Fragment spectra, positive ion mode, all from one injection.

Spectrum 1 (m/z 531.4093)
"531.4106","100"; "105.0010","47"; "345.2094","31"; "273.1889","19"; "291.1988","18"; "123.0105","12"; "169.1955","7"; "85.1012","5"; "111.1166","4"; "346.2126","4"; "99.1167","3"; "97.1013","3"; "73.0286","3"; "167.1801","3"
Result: C30H58O5S, [M+H]+, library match (level 2). SMILES S(CCC(=O)OCCCCCCCCCCCC)CCC(=O)OCCCCCCC(O)CCCCC Chain isomers are possible. Observed at 16.7 min.
Peak assignments: 531.4106 = C30H59O5S+ precursor; 345.2094 = C18H33O4S+ (C12H26O lost); 291.1988 = C15H31O3S+; 273.1889 = C15H29O2S+; 169.1955 = C12H25+; 167.1801 = C12H23+; 123.0105 = C3H7O3S+; 111.1166 = C8H15+; 105.0010 = C3H5O2S+; 99.1167 = C7H15+; 97.1013 = C7H13+; 85.1012 = C6H13+; 73.0286 = C3H5O2+

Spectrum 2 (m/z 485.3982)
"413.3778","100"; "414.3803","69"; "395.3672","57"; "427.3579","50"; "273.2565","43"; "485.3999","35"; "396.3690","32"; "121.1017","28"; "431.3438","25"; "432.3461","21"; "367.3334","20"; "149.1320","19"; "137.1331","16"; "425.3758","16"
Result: The ion is C32H53O3+. Observed at 16.8 min.
Ranked candidates for C32H52O3 [M+H]+: C=C(C)C1CCC2(CO)CCC3(C)C(CCC4C5(C)CCC(OC(C)=O)C(C)(C)C5CCC43C)C12 (0.08); CC(=O)OC1CCC2(C)C(CCC3(C)C2CCC2C4C5OCC4(CCC5(C)C)CCC23C)C1(C)C (0.06); CC(=O)OC1C(=O)CC2(C)C(CCC3(C)C2CCC2C4C(C(C)C)CCC4(C)CCC23C)C1(C)C (0.03); not listed (0.83)
Peak assignments: 485.3999 = C32H53O3+ precursor; 427.3579 = C29H47O2+ (C3H6O lost); 425.3758 = C30H49O+ (C2H4O2 lost); 413.3778 = C29H49O+ (C3H4O2 lost); 395.3672 = C29H47+ (C3H6O3 lost); 273.2565 = C20H33+; 137.1331 = C10H17+

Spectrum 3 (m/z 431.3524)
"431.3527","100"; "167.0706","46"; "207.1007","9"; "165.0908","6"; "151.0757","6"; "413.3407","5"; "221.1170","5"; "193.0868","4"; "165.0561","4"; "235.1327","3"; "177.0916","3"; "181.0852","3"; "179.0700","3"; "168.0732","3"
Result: The ion is C28H47O3+. Observed at 16.8 min.
Peak assignments: 431.3527 = C28H47O3+ precursor; 413.3407 = C28H45O2+ (H2O lost); 235.1327 = C14H19O3+ (C14H28 lost); 221.1170 = C13H17O3+; 207.1007 = C12H15O3+; 193.0868 = C11H13O3+; 181.0852 = C10H13O3+; 179.0700 = C10H11O3+; 177.0916 = C11H13O2+; 167.0706 = C9H11O3+; 165.0908 = C10H13O2+; 151.0757 = C9H11O2+

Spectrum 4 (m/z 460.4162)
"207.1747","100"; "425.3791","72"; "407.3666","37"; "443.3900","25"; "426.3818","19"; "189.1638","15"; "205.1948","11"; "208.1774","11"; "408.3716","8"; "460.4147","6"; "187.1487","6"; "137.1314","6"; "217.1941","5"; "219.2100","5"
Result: Likely formula C30H50O2 ([M+NH4]+, ion C30H54NO2+). Observed at 16.8 min.
Peak assignments: 460.4147 = C30H54NO2+ precursor; 443.3900 = C30H51O2+ (NH3 lost); 425.3791 = C30H49O+ (H2O + NH3 lost); 407.3666 = C30H47+ (2 H2O + NH3 lost); 219.2100 = C16H27+; 217.1941 = C16H25+; 207.1747 = C14H23O+; 205.1948 = C15H25+; 189.1638 = C14H21+; 187.1487 = C14H19+

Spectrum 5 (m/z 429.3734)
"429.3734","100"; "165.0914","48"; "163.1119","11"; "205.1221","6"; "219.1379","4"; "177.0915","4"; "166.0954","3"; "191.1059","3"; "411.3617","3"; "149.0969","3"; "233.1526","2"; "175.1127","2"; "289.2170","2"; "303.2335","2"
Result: The ion is C29H49O2+. Observed at 16.8 min.
Peak assignments: 429.3734 = C29H49O2+ precursor; 411.3617 = C29H47O+ (H2O lost); 289.2170 = C19H29O2+ (C10H20 lost); 233.1526 = C15H21O2+ (C14H28 lost); 219.1379 = C14H19O2+; 205.1221 = C13H17O2+; 191.1059 = C12H15O2+; 177.0915 = C11H13O2+; 165.0914 = C10H13O2+; 163.1119 = C11H15O+; 149.0969 = C10H13O+

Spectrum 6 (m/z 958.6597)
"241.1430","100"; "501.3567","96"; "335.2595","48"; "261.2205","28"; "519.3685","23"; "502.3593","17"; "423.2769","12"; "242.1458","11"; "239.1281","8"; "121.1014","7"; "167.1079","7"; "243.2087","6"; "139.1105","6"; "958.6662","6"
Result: No confident match or formula. Observed at 16.9 min.

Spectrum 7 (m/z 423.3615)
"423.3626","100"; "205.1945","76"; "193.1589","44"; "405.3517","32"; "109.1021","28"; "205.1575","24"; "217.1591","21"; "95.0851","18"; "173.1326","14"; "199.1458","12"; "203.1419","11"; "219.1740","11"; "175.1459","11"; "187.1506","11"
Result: The ion is C30H47O+. Observed at 17.0 min.
Peak assignments: 423.3626 = C30H47O+ precursor; 405.3517 = C30H45+ (H2O lost); 219.1740 = C15H23O+; 217.1591 = C15H21O+; 205.1945 = C15H25+; 193.1589 = C13H21O+; 173.1326 = C13H17+; 109.1021 = C8H13+; 95.0851 = C7H11+

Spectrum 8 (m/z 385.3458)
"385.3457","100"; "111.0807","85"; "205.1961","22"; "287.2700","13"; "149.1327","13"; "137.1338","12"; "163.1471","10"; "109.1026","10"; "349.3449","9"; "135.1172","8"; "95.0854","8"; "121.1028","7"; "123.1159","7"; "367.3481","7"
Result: The ion is C27H45O+. Possibly formed in the source. Observed at 17.0 min.
Peak assignments: 385.3457 = C27H45O+ precursor; 111.0807 = C7H11O+; 95.0854 = C7H11+

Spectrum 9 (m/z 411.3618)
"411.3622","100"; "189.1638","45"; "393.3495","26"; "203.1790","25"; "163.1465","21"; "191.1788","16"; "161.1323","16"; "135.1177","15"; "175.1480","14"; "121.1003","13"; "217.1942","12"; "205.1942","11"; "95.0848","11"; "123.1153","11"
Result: The ion is C29H47O+. Observed at 17.0 min.
Peak assignments: 411.3622 = C29H47O+ precursor; 217.1942 = C16H25+ (C13H22O lost); 205.1942 = C15H25+; 191.1788 = C14H23+; 189.1638 = C14H21+; 95.0848 = C7H11+

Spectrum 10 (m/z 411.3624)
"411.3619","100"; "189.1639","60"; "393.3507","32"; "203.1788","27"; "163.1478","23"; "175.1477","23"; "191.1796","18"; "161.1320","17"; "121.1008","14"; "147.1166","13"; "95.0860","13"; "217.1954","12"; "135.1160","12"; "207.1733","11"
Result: The ion is C29H47O+. Likely class: Prenol lipids. Observed at 17.0 min.
Peak assignments: 411.3619 = C29H47O+ precursor; 393.3507 = C29H45+ (H2O lost); 217.1954 = C16H25+ (C13H22O lost); 207.1733 = C14H23O+; 191.1796 = C14H23+; 189.1639 = C14H21+; 95.0860 = C7H11+

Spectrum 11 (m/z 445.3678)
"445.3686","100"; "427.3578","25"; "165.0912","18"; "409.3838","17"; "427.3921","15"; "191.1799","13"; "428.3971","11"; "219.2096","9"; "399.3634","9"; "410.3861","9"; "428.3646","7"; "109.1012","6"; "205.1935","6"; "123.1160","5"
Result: The ion is C29H49O3+. Observed at 17.2 min.
Ranked candidates for C29H48O3 [M+H]+: 29-Norlanosta-8,24-diene-1alpha,2alpha,3beta-triol, CC(C)=CCCC(C)C1CCC2(C)C3=C(CCC12C)C1(C)C(O)C(O)C(O)C(C)C1CC3 (0.07); 4alpha-carboxy-4beta-methyl-5alpha-cholest-8-en-3beta-ol, CC(C)CCCC(C)C1CCC2C3=C(CCC21C)C1(C)CCC(O)C(C)(C(=O)O)C1CC3 (0.05); not listed (0.88)
Peak assignments: 445.3686 = C29H49O3+ precursor; 428.3646 = C29H48O2+•; 427.3578 = C29H47O2+ (H2O lost); 399.3634 = C28H47O+ (CH2O2 lost); 191.1799 = C14H23+; 165.0912 = C10H13O2+; 109.1012 = C8H13+

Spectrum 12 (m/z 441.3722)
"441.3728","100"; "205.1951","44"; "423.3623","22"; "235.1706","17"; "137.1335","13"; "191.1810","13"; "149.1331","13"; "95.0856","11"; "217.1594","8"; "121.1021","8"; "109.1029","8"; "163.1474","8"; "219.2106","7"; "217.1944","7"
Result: Likely formula C30H48O2 ([M+H]+, ion C30H49O2+). Observed at 17.2 min.
Peak assignments: 441.3728 = C30H49O2+ precursor; 423.3623 = C30H47O+ (H2O lost); 219.2106 = C16H27+; 217.1944 = C16H25+; 217.1594 = C15H21O+; 205.1951 = C15H25+; 95.0856 = C7H11+

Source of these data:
Source given for the study: eudicotyledons
Mass spectrometer: Maxis II q-TOF
Preparation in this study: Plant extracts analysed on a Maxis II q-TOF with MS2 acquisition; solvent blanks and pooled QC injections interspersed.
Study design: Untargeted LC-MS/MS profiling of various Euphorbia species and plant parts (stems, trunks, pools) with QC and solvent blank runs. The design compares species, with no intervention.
Study: Various plant parts
